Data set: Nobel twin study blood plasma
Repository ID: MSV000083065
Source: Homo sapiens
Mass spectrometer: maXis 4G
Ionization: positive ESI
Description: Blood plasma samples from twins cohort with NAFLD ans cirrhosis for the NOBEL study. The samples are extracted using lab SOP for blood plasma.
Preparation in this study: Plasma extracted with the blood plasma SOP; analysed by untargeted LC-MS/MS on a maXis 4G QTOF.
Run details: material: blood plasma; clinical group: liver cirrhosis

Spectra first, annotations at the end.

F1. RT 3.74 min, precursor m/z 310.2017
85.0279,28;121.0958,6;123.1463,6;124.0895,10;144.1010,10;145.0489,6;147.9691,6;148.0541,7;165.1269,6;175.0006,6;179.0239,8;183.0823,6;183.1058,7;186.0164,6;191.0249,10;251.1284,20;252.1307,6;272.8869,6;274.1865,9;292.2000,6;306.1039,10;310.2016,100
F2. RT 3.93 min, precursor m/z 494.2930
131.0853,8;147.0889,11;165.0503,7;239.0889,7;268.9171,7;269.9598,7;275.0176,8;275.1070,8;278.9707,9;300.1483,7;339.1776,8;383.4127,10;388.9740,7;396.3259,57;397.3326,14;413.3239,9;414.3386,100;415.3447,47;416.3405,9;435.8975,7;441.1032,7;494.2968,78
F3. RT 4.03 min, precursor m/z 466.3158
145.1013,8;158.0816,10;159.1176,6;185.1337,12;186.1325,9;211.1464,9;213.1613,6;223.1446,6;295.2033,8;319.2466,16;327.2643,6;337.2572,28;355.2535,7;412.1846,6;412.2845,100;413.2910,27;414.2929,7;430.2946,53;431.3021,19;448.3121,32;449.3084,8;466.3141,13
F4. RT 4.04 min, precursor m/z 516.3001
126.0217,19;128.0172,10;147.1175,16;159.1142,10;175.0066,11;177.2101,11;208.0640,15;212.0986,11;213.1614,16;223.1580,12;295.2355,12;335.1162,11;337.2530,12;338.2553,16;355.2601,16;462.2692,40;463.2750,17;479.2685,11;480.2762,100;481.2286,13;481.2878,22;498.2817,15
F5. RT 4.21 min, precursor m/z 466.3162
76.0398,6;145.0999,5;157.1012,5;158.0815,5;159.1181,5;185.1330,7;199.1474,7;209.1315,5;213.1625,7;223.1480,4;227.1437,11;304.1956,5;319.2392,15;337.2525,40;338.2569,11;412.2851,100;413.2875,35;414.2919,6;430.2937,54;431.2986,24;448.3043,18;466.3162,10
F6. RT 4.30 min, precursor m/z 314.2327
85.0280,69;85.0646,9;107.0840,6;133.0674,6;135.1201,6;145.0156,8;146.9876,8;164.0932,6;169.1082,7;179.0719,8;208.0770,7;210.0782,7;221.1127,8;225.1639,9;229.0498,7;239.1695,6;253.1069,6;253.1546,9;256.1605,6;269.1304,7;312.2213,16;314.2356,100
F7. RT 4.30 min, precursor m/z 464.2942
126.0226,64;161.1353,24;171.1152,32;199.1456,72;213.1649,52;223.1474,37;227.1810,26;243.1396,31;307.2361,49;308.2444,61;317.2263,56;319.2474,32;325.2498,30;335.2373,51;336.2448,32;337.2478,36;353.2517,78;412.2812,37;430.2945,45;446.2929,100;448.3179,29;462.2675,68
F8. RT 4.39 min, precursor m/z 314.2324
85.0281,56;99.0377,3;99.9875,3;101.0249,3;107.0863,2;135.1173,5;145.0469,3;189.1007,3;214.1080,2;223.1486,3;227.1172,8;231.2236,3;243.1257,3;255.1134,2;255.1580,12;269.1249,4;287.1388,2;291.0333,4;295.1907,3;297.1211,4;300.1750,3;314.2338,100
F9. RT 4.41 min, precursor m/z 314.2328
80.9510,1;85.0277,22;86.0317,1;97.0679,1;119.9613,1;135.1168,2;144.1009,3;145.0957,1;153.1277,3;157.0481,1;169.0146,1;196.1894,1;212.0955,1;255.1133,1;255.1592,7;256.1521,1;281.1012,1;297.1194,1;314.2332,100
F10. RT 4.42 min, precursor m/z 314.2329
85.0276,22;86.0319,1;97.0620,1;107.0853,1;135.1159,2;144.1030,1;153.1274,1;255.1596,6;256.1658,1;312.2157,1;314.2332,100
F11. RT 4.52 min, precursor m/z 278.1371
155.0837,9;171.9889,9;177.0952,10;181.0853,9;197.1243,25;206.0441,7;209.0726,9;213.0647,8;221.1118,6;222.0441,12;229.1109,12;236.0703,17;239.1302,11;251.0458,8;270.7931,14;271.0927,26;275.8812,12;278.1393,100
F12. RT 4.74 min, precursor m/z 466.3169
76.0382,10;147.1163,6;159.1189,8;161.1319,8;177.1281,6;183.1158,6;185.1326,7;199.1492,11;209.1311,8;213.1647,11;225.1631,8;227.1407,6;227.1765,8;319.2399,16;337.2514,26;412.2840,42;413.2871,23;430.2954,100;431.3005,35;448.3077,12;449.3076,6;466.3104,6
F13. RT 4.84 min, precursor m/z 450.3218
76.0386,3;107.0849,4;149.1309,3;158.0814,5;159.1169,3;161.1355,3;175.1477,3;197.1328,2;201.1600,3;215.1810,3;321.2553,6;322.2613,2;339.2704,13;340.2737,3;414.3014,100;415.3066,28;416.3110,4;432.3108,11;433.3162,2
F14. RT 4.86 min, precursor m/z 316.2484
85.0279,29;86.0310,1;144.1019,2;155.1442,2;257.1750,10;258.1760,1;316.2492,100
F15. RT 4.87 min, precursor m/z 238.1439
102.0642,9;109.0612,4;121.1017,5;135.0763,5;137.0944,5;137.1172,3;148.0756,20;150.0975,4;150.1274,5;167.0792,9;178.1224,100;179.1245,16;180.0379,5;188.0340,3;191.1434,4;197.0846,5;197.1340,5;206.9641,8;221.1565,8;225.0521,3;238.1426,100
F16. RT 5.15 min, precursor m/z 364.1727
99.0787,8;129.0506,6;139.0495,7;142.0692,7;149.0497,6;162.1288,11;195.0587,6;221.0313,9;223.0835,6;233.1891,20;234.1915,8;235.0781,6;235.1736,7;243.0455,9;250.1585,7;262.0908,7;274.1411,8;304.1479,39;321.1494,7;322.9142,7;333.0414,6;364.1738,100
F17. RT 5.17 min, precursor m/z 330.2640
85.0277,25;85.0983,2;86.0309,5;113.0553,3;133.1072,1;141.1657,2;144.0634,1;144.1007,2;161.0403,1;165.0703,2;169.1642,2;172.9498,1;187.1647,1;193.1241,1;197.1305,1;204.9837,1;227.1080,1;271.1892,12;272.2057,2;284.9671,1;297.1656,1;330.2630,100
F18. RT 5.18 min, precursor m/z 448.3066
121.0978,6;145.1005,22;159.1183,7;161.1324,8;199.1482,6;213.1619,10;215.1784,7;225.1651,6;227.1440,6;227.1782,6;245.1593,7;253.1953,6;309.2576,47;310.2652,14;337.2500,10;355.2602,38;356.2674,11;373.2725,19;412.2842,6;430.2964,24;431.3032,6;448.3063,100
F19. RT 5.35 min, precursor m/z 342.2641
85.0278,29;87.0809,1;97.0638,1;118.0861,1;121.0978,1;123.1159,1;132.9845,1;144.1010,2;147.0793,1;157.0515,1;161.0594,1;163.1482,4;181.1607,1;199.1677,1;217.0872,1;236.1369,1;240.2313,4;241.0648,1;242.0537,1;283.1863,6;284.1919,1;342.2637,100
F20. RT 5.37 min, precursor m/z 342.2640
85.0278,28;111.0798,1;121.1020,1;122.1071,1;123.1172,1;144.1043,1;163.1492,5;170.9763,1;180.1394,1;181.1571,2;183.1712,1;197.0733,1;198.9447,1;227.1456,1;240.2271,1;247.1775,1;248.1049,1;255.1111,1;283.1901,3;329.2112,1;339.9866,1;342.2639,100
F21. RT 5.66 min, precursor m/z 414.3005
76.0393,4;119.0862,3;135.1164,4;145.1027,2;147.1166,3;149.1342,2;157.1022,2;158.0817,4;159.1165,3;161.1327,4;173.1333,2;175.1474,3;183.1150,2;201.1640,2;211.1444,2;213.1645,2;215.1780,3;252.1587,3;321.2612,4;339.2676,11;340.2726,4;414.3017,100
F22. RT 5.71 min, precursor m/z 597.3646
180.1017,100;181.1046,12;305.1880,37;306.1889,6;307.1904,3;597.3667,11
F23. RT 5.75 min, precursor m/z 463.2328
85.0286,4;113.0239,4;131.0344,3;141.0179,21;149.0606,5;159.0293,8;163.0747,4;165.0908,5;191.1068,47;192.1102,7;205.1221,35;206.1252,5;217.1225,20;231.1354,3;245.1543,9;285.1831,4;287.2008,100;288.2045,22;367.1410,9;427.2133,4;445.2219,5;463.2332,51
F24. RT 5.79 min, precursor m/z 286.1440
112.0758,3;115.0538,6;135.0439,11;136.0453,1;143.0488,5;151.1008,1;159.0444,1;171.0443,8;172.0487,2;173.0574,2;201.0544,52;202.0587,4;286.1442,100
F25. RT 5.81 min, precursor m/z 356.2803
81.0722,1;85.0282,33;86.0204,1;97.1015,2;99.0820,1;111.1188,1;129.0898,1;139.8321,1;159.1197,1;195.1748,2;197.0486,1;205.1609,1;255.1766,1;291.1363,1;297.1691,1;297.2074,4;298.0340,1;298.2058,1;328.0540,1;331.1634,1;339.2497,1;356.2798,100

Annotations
F1 (310.2017): Fragments are those of a acylcarnitine. Mass fits CAR 10:3, C17H27NO4, as [M+H]+. Double-bond position and branching are not determined.
Annotated peaks: 85.0279: C4H5O2+; 144.1010: C7H14NO2+ (loss of C10H14O2); 145.0489: C6H9O4+ (loss of C11H19N); 165.1269: C11H17O+ (loss of C6H11NO3); 310.2016: C17H28NO4+ precursor
F2 (494.2930): No annotation.
F3 (466.3158): glycocholic acid, CC(CCC(=O)NCC(=O)O)C1CCC2C3C(O)CC4CC(O)CCC4(C)C3CC(O)C12C or a close isomer (C26H43NO6, [M+H]+).
Annotated peaks: 145.1013: C11H13+; 158.0816: C7H12NO3+; 159.1176: C12H15+; 319.2466: C17H35O5+ (loss of C9H9NO); 337.2572: C17H37O6+ (loss of C9H7N); 412.2845: C26H38NO3+ (loss of 3 H2O); 413.2910: C26H39NO3+•; 430.2946: C26H40NO4+ (loss of 2 H2O); 431.3021: C26H41NO4+•; 466.3141: C26H44NO6+ precursor
Candidates for C26H43NO6 [M+H]+, with the chance of each: glycocholic acid, CC(CCC(=O)NCC(=O)O)C1CCC2C3C(O)CC4CC(O)CCC4(C)C3CC(O)C12C (0.34); CC(CCC(=O)NCC(=O)O)C1CCC2C3(O)CCC4CC(O)CCC4(C)C3CC(O)C12C (0.04); none of these (0.62)
F4 (516.3001): Composition C26H46NO7S+; not identified further.
Annotated peaks: 126.0217: C2H8NO3S+; 128.0172: C5H6NOS+; 147.1175: C11H15+; 175.0066: C6H7O4S+; 208.0640: C7H14NO4S+; 335.1162: C14H23O7S+ (loss of C12H23N); 337.2530: C24H33O+ (loss of C2H13NO6S); 479.2685: C26H41NO5S+•; 480.2762: C26H42NO5S+ (loss of 2 H2O)
F5 (466.3162): [M+H]+, C26H43NO6, CC(CCC(=O)NCC(=O)O)C1CCC2C3C(O)CC4CC(O)CCC4(C)C3CC(O)C12C, glycocholic acid [level 2].
Annotated peaks: 157.1012: C12H13+; 158.0815: C7H12NO3+ (*C(C)CCC(=O)NCC(=O)O); 185.1330: C14H17+; 199.1474: C15H19+; 209.1315: C16H17+; 213.1625: C16H21+; 223.1480: C17H19+; 337.2525: C24H33O+ (loss of C2H11NO5); 412.2851: C26H38NO3+ (loss of 3 H2O); 430.2937: C26H40NO4+ (loss of 2 H2O); 448.3043: C26H42NO5+ (loss of H2O); 466.3162: C26H44NO6+ precursor
F6 (314.2327): Level 3: CAR 10:1 | C17H31NO4 | [M+H]+. Double-bond position and branching are not determined.
Annotated peaks: 85.0280: C4H5O2+; 85.0646: C5H9O+; 225.1639: C17H21+ (loss of H11NO4); 314.2356: C17H32NO4+ precursor
F7 (464.2942): Unknown.
F8 (314.2324): Composition C17H32NO4+; not identified further.
Annotated peaks: 85.0281: C4H5O2+; 107.0863: C8H11+; 135.1173: C10H15+ (loss of C7H17NO4); 255.1580: C14H23O4+ (loss of C3H9N); 314.2338: C17H32NO4+ precursor
F9 (314.2328): acylcarnitine; CAR 10:1; C17H31NO4; [M+H]+. Double-bond position and branching are not determined.
Annotated peaks: 85.0277: C4H5O2+; 135.1168: C10H15+ (loss of C7H17NO4); 144.1009: C7H14NO2+ (loss of C10H18O2); 153.1277: C10H17O+ (loss of C7H15NO3); 255.1592: C14H23O4+ (loss of C3H9N); 314.2332: C17H32NO4+ precursor
F10 (314.2329): Fragments are those of a acylcarnitine. Mass fits CAR 10:1, C17H31NO4, as [M+H]+. The chain is known only by its carbons and double bonds.
Annotated peaks: 85.0276: C4H5O2+; 135.1159: C10H15+ (loss of C7H17NO4); 153.1274: C10H17O+ (loss of C7H15NO3); 255.1596: C14H23O4+ (loss of C3H9N); 314.2332: C17H32NO4+ precursor
F11 (278.1371): No confident match or formula.
F12 (466.3169): Putatively glycocholic acid (C26H43NO6, [M+H]+): CC(CCC(=O)NCC(=O)O)C1CCC2C3C(O)CC4CC(O)CCC4(C)C3CC(O)C12C Isomers are not excluded.
Annotated peaks: 183.1158: C14H15+; 185.1326: C14H17+; 225.1631: C17H21+; 337.2514: C24H33O+ (loss of C2H11NO5); 412.2840: C26H38NO3+ (loss of 3 H2O); 430.2954: C26H40NO4+ (loss of 2 H2O); 466.3104: C26H44NO6+ precursor
F13 (450.3218): Neutral formula C26H43NO5 ([M+H]+); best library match Glycoursodeoxycholic acid, SMILES CC(CCC(=O)NCC(=O)O)C1CCC2C3C(O)CC4CC(O)CCC4(C)C3CCC12C. Alternative with the same formula: glycodeoxycholic acid (CC(CCC(=O)NCC(=O)O)C1CCC2C3CCC4CC(O)CCC4(C)C3CC(O)C12C).
Annotated peaks: 158.0814: C7H12NO3+; 175.1477: C13H19+; 432.3108: C26H42NO4+ (loss of H2O)
F14 (316.2484): acylcarnitine; CAR 10:0; C17H33NO4; [M+H]+. The spectrum gives chain length, not branching or attachment site.
Annotated peaks: 85.0279: C4H5O2+; 144.1019: C7H14NO2+ (loss of C10H20O2); 257.1750: C14H25O4+ (loss of C3H9N); 316.2492: C17H34NO4+ precursor
F15 (238.1439): Composition C13H20NO3+; not identified further. Confidence 0.92.
Annotated peaks: 121.1017: C9H13+ (loss of C4H7NO3); 148.0756: C9H10NO+ (loss of C4H10O2); 150.1274: C10H16N+ (loss of C3H4O3); 178.1224: C11H16NO+ (loss of C2H4O2); 238.1426: C13H20NO3+ precursor
F16 (364.1727): Unknown.
F17 (330.2640): Fragments are those of a acylcarnitine. Mass fits CAR 11:0, C18H35NO4, as [M+H]+.
Annotated peaks: 85.0277: C4H5O2+; 144.1007: C7H14NO2+ (loss of C11H22O2); 271.1892: C15H27O4+ (loss of C3H9N); 330.2630: C18H36NO4+ precursor
F18 (448.3066): Likely formula C26H41NO5 ([M+H]+, ion C26H42NO5+).
Annotated peaks: 145.1005: C11H13+; 161.1324: C12H17+; 199.1482: C15H19+; 215.1784: C16H23+; 227.1782: C17H23+; 253.1953: C19H25+ (loss of C7H17NO5); 309.2576: C23H33+ (loss of C3H9NO5); 310.2652: C23H34+•; 373.2725: C24H37O3+ (loss of C2H5NO2); 412.2842: C26H38NO3+ (loss of 2 H2O); 431.3032: C26H41NO4+•; 448.3063: C26H42NO5+ precursor
Candidates for C26H41NO5 [M+H]+, with the chance of each: CC(CCC(=O)NCC(=O)O)C1CCC2C3CCC4CC(O)CCC4(C)C3CC(=O)C12C (in silico) (0.15); 7-oxo-glycolithocholate, CC(CCC(=O)NCC(=O)O)C1CCC2C3C(=O)CC4CC(O)CCC4(C)C3CCC12C (0.03); none of these (0.82)
F19 (342.2641): Composition C19H36NO4+; not identified further. Likely class: Fatty Acyls. Confidence 1.00.
Annotated peaks: 85.0278: C4H5O2+; 144.1010: C7H14NO2+ (loss of C12H22O2); 163.1482: C12H19+ (loss of C7H17NO4); 240.2313: C15H30NO+ (loss of C4H6O3); 342.2637: C19H36NO4+ precursor
F20 (342.2640): Composition C19H36NO4+; not identified further. Confidence 1.00.
Annotated peaks: 85.0278: C4H5O2+; 283.1901: C16H27O4+ (loss of C3H9N); 342.2639: C19H36NO4+ precursor
F21 (414.3005): Composition C26H40NO3+; not identified further. Likely class: Steroids and steroid derivatives.
Annotated peaks: 76.0393: C2H6NO2+; 119.0862: C9H11+; 135.1164: C10H15+; 147.1166: C11H15+; 158.0817: C7H12NO3+; 159.1165: C12H15+; 161.1327: C12H17+; 175.1474: C13H19+; 201.1640: C15H21+; 252.1587: C14H22NO3+ (loss of C12H18); 339.2676: C24H35O+ (loss of C2H5NO2); 414.3017: C26H40NO3+ precursor
Candidates for C26H41NO4 [M+H-H2O]+, with the chance of each: CC(CCC(=O)NCC(=O)O)C1CCC2C3CC=C4CC(O)CCC4(C)C3CCC12C (0.30); none of these (0.70)
F22 (597.3646): Composition C33H49N4O6+; not identified further.
Annotated peaks: 180.1017: C10H14NO2+; 305.1880: C20H23N3+•; 597.3667: C33H49N4O6+ precursor
F23 (463.2328): Composition C25H35O8+; not identified further.
Annotated peaks: 141.0179: C6H5O4+; 159.0293: C6H7O5+; 165.0908: C10H13O2+; 191.1068: C12H15O2+; 205.1221: C13H17O2+; 217.1225: C14H17O2+; 287.2008: C19H27O2+ (loss of C6H8O6); 445.2219: C25H33O7+ (loss of H2O); 463.2332: C25H35O8+ precursor
F24 (286.1440): [M+H]+, C17H19NO3, O=C(C=CC=Cc1ccc2c(c1)OCO2)N1CCCCC1, Piperine [level 2].
Annotated peaks: 112.0758: C6H10NO+ (*C(=O)N1CCCCC1); 115.0538: C9H7+ (loss of C8H13NO3); 135.0439: C8H7O2+ (loss of C9H13NO); 143.0488: C10H7O+ (loss of C7H13NO2); 159.0444: C10H7O2+ (loss of C7H13NO); 171.0443: C11H7O2+ (loss of C6H13NO); 201.0544: C12H9O3+ (*C(=O)C=CC=Cc1ccc2c(c1)OCO2); 286.1442: C17H20NO3+ precursor
F25 (356.2803): [M+H]+ of CAR 13:1, C20H37NO4 (rule-based lipid annotation). Double-bond position and branching are not determined.
Annotated peaks: 85.0282: C4H5O2+; 97.1015: C7H13+; 195.1748: C13H23O+ (loss of C7H15NO3); 356.2798: C20H38NO4+ precursor
